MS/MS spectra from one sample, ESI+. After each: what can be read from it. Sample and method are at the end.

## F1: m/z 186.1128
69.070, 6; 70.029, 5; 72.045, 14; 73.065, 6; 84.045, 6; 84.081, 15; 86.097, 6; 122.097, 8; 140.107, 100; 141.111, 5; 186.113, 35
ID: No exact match. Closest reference: 2-methyl-2-(piperidin-1-yl)propanoic acid, CC(C)(C(=O)O)N1CCCCC1 ([M+H]+ 172.1332), shifted by +13.9793 (+O -H2). Formula C9H15NO3, [M+H]+. The scaffold is a hypothesis. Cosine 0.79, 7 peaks. RT 2.5 min.
Peaks: 69.070 = C5H9+ | 70.029 = C3H4NO+ | 72.045 = C3H6NO+ | 84.045 = C4H6NO+ | 84.081 = C5H10N+ | 86.097 = C5H12N+ | 140.107 = C8H14NO+ | 186.113 = C9H16NO3+ precursor

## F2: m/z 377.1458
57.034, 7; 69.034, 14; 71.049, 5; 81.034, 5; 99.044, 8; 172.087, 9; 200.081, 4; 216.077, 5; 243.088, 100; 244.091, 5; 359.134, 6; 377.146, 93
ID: Neutral formula C17H20N4O6 ([M+H]+); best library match Riboflavin, SMILES c12nc3cc(C)c(C)cc3n(CC(O)C(O)C(O)CO)c-1nc(=O)nc2O. No standard was run, so an isomer is possible. Compound class: Pteridines and derivatives. RT 2.5 min.
Peaks: 57.034 = C3H5O+ | 69.034 = C4H5O+ | 71.049 = C4H7O+ | 81.034 = C5H5O+ | 99.044 = C5H7O2+ | 172.087 = C10H10N3+ | 200.081 = C11H10N3O+ | 216.077 = C11H10N3O2+ | 243.088 = C12H11N4O2+ from *n1c2nc(=O)nc(O)c-2nc2cc(C)c(C)cc21 | 359.134 = C17H19N4O5+ | 377.146 = C17H21N4O6+ precursor

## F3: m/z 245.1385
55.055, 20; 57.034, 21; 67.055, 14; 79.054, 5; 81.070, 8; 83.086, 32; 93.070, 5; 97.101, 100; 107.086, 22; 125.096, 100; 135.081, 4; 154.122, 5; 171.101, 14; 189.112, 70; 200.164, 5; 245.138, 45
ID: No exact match. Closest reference: Diethyl 2-methyl-3-oxosuccinate, CCOC(=O)C(=O)C(C)C(=O)OCC ([M+H]+ 203.0914), shifted by +42.0470 (+C3H6). Formula C12H20O5, [M+H]+. The scaffold is a hypothesis. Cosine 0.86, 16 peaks. RT 3.0 min.
Peaks: 55.055 = C4H7+ | 57.034 = C3H5O+ | 67.055 = C5H7+ | 79.054 = C6H7+ | 81.070 = C6H9+ | 83.086 = C6H11+ | 93.070 = C7H9+ | 97.101 = C7H13+ | 107.086 = C8H11+ | 125.096 = C8H13O+ | 135.081 = C9H11O+ | 171.101 = C9H15O3+ | 189.112 = C9H17O4+ | 245.138 = C12H21O5+ precursor

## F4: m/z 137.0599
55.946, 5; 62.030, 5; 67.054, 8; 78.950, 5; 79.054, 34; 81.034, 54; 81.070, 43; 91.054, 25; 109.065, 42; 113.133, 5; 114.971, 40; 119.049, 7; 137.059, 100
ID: Composition C8H9O2+; not identified further. RT 2.2 min.
Peaks: 67.054 = C5H7+ | 79.054 = C6H7+ | 81.034 = C5H5O+ | 81.070 = C6H9+ | 91.054 = C7H7+ | 109.065 = C7H9O+ | 119.049 = C8H7O+ | 137.059 = C8H9O2+ precursor

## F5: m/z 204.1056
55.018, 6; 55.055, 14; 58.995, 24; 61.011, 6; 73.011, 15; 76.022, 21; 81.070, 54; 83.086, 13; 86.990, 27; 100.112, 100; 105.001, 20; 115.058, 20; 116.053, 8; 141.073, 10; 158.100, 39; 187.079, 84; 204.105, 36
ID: Composition C9H18NO2S+; not identified further. Likely class: Carboxylic acids and derivatives. RT 2.8 min.
Peaks: 55.018 = C3H3O+ | 55.055 = C4H7+ | 58.995 = C2H3S+ | 61.011 = C2H5S+ | 73.011 = C3H5S+ | 76.022 = C2H6NS+ | 81.070 = C6H9+ | 83.086 = C6H11+ | 86.990 = C3H3OS+ | 100.112 = C6H14N+ | 105.001 = C3H5O2S+ | 115.058 = C6H11S+ | 116.053 = C5H10NS+ | 141.073 = C8H13S+ | 158.100 = C8H16NS+ | 187.079 = C9H15O2S+ | 204.105 = C9H18NO2S+ precursor

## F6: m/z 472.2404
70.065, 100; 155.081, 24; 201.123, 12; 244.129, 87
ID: Composition C20H34N5O8+; not identified further. Likely class: Polypeptides. RT 2.1 min.
Peaks: 70.065 = C4H8N+ | 155.081 = C7H11N2O2+ | 201.123 = C9H17N2O3+ | 244.129 = C10H18N3O4+

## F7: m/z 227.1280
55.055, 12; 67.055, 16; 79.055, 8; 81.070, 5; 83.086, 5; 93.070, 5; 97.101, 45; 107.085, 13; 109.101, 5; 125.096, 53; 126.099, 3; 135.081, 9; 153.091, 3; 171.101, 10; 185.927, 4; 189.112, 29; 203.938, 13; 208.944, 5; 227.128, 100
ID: Composition C12H19O4+; not identified further. RT 3.0 min.
Peaks: 55.055 = C4H7+ | 67.055 = C5H7+ | 79.055 = C6H7+ | 81.070 = C6H9+ | 83.086 = C6H11+ | 93.070 = C7H9+ | 97.101 = C7H13+ | 107.085 = C8H11+ | 109.101 = C8H13+ | 125.096 = C8H13O+ | 135.081 = C9H11O+ | 153.091 = C9H13O2+ | 171.101 = C9H15O3+ | 189.112 = C9H17O4+ | 227.128 = C12H19O4+ precursor

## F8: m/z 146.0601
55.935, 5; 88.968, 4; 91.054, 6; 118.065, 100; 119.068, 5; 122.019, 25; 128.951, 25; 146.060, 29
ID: Composition C9H8NO+; not identified further. Likely class: Indoles and derivatives. RT 3.0 min.
Peaks: 91.054 = C7H7+ | 118.065 = C8H8N+ | 146.060 = C9H8NO+ precursor

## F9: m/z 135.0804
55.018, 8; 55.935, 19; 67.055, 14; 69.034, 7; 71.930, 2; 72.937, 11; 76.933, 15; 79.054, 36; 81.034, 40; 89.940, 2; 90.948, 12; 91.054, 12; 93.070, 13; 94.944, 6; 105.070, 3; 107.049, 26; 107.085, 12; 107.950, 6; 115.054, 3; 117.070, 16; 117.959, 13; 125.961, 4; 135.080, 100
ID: Composition C9H11O+; not identified further. RT 3.3 min.
Peaks: 55.018 = C3H3O+ | 67.055 = C5H7+ | 69.034 = C4H5O+ | 79.054 = C6H7+ | 81.034 = C5H5O+ | 91.054 = C7H7+ | 93.070 = C7H9+ | 105.070 = C8H9+ | 107.049 = C7H7O+ | 107.085 = C8H11+ | 117.070 = C9H9+ | 135.080 = C9H11O+ precursor

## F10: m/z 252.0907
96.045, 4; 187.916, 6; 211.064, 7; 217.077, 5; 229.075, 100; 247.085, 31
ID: No annotation. RT 3.5 min.

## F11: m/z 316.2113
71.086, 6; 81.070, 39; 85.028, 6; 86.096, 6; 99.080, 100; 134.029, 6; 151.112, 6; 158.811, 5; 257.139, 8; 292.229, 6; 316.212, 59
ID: Composition C16H30NO5+; not identified further. RT 2.8 min.
Peaks: 71.086 = C5H11+ | 81.070 = C6H9+ | 85.028 = C4H5O2+ | 86.096 = C5H12N+ | 99.080 = C6H11O+ | 151.112 = C10H15O+ | 257.139 = C13H21O5+ | 316.212 = C16H30NO5+ precursor

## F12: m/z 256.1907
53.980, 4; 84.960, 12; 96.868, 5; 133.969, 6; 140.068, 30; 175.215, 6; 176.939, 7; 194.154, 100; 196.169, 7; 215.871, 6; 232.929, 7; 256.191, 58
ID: No annotation. RT 2.0 min.

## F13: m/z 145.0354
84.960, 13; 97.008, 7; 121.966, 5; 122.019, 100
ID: Unassigned. RT 2.5 min.

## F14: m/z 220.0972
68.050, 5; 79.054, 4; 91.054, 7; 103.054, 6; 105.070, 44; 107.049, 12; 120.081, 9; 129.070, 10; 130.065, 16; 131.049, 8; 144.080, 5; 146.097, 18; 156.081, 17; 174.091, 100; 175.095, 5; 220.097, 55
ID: Composition C12H14NO3+; not identified further. Likely class: Carboxylic acids and derivatives. RT 2.8 min.
Peaks: 68.050 = C4H6N+ | 79.054 = C6H7+ | 91.054 = C7H7+ | 103.054 = C8H7+ | 105.070 = C8H9+ | 107.049 = C7H7O+ | 120.081 = C8H10N+ | 129.070 = C10H9+ | 130.065 = C9H8N+ | 131.049 = C9H7O+ | 144.080 = C10H10N+ | 146.097 = C10H12N+ | 156.081 = C11H10N+ | 174.091 = C11H12NO+ | 220.097 = C12H14NO3+ precursor

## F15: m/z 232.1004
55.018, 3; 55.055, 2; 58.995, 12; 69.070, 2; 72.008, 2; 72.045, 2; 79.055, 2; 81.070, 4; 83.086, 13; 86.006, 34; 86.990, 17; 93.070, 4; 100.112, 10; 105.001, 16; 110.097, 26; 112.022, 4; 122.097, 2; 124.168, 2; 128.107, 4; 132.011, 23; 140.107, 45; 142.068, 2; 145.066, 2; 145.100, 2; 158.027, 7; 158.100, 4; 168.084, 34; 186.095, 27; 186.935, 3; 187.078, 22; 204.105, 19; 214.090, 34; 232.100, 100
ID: Best ion formula, uncertain: C10H18NO3S+. RT 3.5 min.
Ranked candidates for C10H17NO3S [M+H]+: CCCCCC(=O)C1NC(C(=O)O)CS1 (in silico) (0.17) | not listed (0.83)
Peaks: 55.018 = C3H3O+ | 55.055 = C4H7+ | 58.995 = C2H3S+ | 69.070 = C5H9+ | 72.008 = C2H2NO2+ | 72.045 = C3H6NO+ | 79.055 = C6H7+ | 81.070 = C6H9+ | 83.086 = C6H11+ | 86.006 = C3H4NS+ | 86.990 = C3H3OS+ | 93.070 = C7H9+ | 100.112 = C6H14N+ | 105.001 = C3H5O2S+ | 110.097 = C7H12N+ | 112.022 = C5H6NS+ | 122.097 = C8H12N+ | 128.107 = C7H14NO+ | 132.011 = C4H6NO2S+ | 140.107 = C8H14NO+ | 142.068 = C7H12NS+ | 145.066 = C10H9O+ | 158.027 = C6H8NO2S+ | 158.100 = C8H16NS+ | 168.084 = C9H14NS+ | 186.095 = C9H16NOS+ | 187.078 = C9H15O2S+ | 204.105 = C9H18NO2S+ | 214.090 = C10H16NO2S+ | 232.100 = C10H18NO3S+ precursor

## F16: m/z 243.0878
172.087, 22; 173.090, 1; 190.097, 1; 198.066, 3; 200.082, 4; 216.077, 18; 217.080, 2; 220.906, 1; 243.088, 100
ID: C12H10N4O2, seen as [M+H]+. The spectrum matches lumichrome, Cc1cc2nc3[nH]c(=O)[nH]c(=O)c3nc2cc1C (MSI level 2). (Organoheterocyclic compounds > Pteridines and derivatives). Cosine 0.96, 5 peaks. RT 3.2 min.
Peaks: 172.087 = C10H10N3+ | 198.066 = C11H8N3O+ | 200.082 = C11H10N3O+ | 216.077 = C11H10N3O2+ | 243.088 = C12H11N4O2+ precursor

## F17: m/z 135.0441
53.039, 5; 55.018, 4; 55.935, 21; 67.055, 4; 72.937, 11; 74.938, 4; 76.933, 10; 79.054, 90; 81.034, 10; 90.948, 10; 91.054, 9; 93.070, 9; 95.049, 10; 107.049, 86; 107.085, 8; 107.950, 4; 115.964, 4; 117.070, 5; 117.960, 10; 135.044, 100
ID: Composition C8H7O2+; not identified further. RT 2.4 min.
Ranked candidates for C8H8O3 [M+H-H2O]+: Mandelic acid, O=C(O)C(O)c1ccccc1 (0.36) | not listed (0.64)
Peaks: 53.039 = C4H5+ | 55.018 = C3H3O+ | 79.054 = C6H7+ | 81.034 = C5H5O+ | 91.054 = C7H7+ | 107.049 = C7H7O+ | 135.044 = C8H7O2+ precursor

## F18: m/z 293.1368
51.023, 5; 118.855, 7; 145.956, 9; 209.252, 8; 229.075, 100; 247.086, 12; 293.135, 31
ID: No confident match or formula. RT 3.5 min.

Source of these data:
Species: Mus musculus
Acquired on: Q Exactive
Preparation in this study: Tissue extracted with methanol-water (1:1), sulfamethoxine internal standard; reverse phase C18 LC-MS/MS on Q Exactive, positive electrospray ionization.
Sex: female
Method: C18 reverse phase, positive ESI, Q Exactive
Extract: methanol-water (1:1)
Material: kidney
Dataset: ABX 3D Mouse Plates 17-21
Tags: Antibiotics, mouse models
